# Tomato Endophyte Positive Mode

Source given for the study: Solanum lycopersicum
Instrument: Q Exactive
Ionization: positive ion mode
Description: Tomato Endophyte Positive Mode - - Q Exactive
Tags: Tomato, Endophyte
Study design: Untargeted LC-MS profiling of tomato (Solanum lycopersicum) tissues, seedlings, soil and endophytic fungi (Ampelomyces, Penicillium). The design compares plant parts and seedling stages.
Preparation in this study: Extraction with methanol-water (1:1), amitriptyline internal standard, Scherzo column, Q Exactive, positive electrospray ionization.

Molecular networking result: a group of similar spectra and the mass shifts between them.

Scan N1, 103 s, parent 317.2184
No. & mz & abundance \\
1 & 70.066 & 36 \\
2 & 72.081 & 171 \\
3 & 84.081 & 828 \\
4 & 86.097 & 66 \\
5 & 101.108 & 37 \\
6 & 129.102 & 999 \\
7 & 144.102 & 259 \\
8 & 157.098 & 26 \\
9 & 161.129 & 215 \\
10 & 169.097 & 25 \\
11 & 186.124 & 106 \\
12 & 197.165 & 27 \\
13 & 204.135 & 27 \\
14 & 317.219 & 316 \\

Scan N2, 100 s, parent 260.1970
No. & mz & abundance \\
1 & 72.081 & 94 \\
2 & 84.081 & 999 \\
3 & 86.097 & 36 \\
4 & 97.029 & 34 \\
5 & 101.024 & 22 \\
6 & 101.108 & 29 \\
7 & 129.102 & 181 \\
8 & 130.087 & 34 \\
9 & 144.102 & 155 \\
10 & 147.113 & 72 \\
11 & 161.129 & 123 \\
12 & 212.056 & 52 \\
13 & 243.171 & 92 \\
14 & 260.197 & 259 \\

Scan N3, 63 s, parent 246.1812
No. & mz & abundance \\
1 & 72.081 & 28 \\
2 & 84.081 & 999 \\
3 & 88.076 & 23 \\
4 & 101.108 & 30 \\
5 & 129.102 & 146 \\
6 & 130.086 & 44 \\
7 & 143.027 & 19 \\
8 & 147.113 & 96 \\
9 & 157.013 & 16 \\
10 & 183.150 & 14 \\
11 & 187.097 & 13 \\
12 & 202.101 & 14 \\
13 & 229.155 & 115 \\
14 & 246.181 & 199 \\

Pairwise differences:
N2 = N3 +CH2 (14.016)
N1 = N2 +C2H3NO (57.021)

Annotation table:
N2: Formula C12H25N3O3, ion [M+H]+. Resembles H-Lys-Leu-OH (C(=O)(NC(CC(C)C)C(=O)O)C(N)CCCCN) but not peak for peak; possibly an isomer. The isomer Lysyl-Isoleucine (CCC(C)C(NC(=O)C(N)CCCCN)C(=O)O) fits about as well.
N3: Ion C11H24N3O3+, likely [M+H]+ of C11H23N3O3; structure open.
N1: Peaks explained: 161.129 C7H17N2O2+, 144.102 C7H14NO2+, 129.102 C6H13N2O+, 84.081 C5H10N+. Ion C14H29N4O4+, likely [M+H]+ of C14H28N4O4; structure open. Class: Polypeptides. Estimated probability 0.97.
